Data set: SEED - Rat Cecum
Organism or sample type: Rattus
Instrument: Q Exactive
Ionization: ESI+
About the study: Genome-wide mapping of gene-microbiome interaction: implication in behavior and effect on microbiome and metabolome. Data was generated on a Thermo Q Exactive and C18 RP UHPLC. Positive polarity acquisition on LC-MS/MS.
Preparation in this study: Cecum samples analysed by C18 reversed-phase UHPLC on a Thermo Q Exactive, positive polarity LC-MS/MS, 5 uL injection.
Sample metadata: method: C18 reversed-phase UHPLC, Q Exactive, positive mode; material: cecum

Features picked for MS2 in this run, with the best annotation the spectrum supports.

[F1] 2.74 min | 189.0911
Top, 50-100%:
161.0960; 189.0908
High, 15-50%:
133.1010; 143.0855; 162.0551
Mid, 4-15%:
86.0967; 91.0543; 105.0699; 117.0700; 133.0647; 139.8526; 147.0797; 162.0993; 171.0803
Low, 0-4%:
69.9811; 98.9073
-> Fragments: 171.0803 C12H11O+, 161.0960 C11H13O+, 143.0855 C11H11+, 133.1010 C10H13+, 105.0699 C8H9+, 91.0543 C7H7+. Composition C12H13O2+; not identified further.

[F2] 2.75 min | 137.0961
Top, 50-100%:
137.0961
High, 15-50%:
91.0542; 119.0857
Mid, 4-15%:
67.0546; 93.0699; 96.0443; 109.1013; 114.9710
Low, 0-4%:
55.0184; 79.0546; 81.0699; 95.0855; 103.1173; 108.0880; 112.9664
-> Fragments: 119.0857 C9H11+, 91.0542 C7H7+. Composition C9H13O+; not identified further.

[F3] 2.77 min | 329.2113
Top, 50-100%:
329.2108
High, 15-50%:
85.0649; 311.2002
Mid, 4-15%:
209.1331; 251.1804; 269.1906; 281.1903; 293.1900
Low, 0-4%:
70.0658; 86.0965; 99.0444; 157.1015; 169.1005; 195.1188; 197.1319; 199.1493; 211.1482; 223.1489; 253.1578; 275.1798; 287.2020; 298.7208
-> Precursor ion composition C21H29O3+; no structure assigned.

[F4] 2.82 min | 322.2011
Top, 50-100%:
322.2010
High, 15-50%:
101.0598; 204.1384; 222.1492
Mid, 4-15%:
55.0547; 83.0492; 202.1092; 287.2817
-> Composition C18H28NO4+; not identified further.

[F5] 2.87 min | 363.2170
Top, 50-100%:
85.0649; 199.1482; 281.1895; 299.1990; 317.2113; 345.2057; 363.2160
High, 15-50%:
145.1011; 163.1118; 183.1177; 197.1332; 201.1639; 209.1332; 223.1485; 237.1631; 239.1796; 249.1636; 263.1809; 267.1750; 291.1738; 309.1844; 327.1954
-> C21H31O5+; most likely C21H30O5 as [M+H]+. No structure assigned. Likely class: Steroids and steroid derivatives.
Ranked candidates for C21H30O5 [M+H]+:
5beta-Dihydroaldosterone, CC12CCC(=O)CC1CCC1C2C(O)CC2(C=O)C(C(=O)CO)CCC12, p=10%
CC(=O)C1CCC2C3CCC4CC(=O)CCC4(C)C3C(O)CC12C(=O)O, p=5%
none of these, p=85%

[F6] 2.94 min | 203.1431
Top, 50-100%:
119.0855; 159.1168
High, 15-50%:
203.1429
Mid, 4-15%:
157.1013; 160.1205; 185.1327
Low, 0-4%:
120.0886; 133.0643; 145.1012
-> Composition C14H19O+; not identified further.

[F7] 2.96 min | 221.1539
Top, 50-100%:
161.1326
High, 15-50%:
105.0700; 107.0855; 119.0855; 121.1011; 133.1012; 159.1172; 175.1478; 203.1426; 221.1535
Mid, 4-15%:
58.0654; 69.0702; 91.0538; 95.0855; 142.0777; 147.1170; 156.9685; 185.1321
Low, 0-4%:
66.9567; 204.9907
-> Assigned ions: 203.1426 C14H19O+, 175.1478 C13H19+, 161.1326 C12H17+, 133.1012 C10H13+, 121.1011 C9H13+, 119.0855 C9H11+. Composition C14H21O2+; not identified further.

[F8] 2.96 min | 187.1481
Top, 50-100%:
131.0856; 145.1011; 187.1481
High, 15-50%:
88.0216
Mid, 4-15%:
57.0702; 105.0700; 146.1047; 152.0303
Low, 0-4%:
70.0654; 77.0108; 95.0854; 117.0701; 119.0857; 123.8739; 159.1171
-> Fragment formulas: 145.1011 C11H13+, 131.0856 C10H11+. Composition C14H19+; not identified further.

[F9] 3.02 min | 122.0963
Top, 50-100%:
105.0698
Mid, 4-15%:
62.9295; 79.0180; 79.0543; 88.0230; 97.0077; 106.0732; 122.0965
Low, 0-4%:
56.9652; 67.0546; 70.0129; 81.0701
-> Composition C8H12N+; not identified further. Likely class: Benzene and substituted derivatives.

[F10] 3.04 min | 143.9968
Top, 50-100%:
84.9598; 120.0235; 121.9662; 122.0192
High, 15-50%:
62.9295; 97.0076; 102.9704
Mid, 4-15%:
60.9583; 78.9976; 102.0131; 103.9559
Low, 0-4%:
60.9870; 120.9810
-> No annotation.

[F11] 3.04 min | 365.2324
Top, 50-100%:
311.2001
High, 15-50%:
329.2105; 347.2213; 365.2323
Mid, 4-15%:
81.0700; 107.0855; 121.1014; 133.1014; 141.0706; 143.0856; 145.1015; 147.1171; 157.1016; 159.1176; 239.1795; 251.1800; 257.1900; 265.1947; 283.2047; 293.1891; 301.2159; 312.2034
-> Main product ions: 347.2213 C21H31O4+, 329.2105 C21H29O3+, 311.2001 C21H27O2+, 265.1947 C20H25+, 239.1795 C18H23+, 81.0700 C6H9+. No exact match. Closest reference: a known compound, CC(CCC(=O)O)C1CCC2C3C(=O)C(O)C4CC(O)CCC4(C)C3CCC12C ([M+H]+ 407.2792), shifted by -42.0470 (-C3H6). Ion C21H33O5+, neutral C21H32O5. The formula is firmer than the structure.

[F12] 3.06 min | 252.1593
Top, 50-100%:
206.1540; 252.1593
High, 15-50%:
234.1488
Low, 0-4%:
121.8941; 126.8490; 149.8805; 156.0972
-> Assigned ions: 234.1488 C14H20NO2+, 206.1540 C13H20NO+. Composition C14H22NO3+; not identified further.
Ranked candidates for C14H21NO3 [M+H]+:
11-hydroxy-14-azadispiro[5.1.58.26]pentadecane-7,15-dione, O=C1NC2(CCC(O)CC2)C(=O)C12CCCCC2, p=9%
8-(5-hydroxy-6-methyl-2-pyridinyl)octanoic acid, Cc1nc(CCCCCCCC(=O)O)ccc1O, p=4%
CCN1C(=O)C2C3CC4C(OC1(C(C)C)C42)C3O, p=4%
none of these, p=83%

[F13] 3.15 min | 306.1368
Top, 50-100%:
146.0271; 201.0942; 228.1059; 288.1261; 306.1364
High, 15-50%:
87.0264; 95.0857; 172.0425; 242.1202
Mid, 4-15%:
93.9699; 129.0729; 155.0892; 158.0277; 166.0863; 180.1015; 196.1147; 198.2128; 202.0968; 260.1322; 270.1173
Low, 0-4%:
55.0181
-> Fragment formulas: 288.1261 C13H22NO4S+, 228.1059 C11H18NO2S+, 201.0942 C10H17O2S+. C13H24NO5S+; most likely C13H23NO5S as [M+H]+. No structure assigned.

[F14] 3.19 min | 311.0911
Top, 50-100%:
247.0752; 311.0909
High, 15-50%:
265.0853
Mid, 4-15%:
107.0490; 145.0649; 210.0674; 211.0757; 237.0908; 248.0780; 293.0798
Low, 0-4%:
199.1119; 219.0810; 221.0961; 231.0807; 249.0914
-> Main product ions: 265.0853 C17H13O3+, 247.0752 C17H11O2+, 237.0908 C16H13O2+, 211.0757 C14H11O2+. Composition C18H15O5+; not identified further.

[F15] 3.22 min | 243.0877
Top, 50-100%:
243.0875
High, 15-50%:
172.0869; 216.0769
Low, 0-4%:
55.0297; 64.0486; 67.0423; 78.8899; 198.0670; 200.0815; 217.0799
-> [M+H]+ of C12H10N4O2: lumichrome, Cc1cc2nc3[nH]c(=O)[nH]c(=O)c3nc2cc1C.
Ranked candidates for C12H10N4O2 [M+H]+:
lumichrome, Cc1cc2nc3[nH]c(=O)[nH]c(=O)c3nc2cc1C, p=94%
none of these, p=6%

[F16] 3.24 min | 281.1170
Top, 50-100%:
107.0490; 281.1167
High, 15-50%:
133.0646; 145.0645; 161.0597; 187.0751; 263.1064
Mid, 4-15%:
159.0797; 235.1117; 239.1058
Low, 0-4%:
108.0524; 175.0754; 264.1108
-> Composition C18H17O3+; not identified further.

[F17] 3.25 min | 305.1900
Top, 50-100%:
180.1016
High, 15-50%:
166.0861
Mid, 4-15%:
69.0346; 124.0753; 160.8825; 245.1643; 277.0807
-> Unassigned.

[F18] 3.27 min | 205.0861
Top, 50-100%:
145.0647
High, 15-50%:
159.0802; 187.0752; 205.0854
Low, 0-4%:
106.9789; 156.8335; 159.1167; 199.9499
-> Composition C12H13O3+; not identified further.

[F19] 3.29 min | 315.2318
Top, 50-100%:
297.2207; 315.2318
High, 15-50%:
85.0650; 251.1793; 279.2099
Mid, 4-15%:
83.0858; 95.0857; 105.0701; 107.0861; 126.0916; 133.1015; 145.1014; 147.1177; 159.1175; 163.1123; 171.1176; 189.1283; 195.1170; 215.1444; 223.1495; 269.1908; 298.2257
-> Composition C21H31O2+; not identified further.
Ranked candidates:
7-Dehydropregnenolone, CC(=O)C1CCC2C3=CC=C4CC(O)CCC4(C)C3CCC12C as [M+H]+, p=23%
Alfaxalone, CC(=O)C1CCC2C3CCC4CC(O)CCC4(C)C3C(=O)CC12C as [M+H-H2O]+, p=14%
7alpha-hydroxypregnenolone, CC(=O)C1CCC2C3C(O)C=C4CC(O)CCC4(C)C3CCC12C as [M+H-H2O]+, p=3%
none of these, p=60%

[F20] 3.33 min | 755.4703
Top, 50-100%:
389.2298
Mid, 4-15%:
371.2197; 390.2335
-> Composition C42H68NaO10+; not identified further. Likely class: Fatty Acyls.
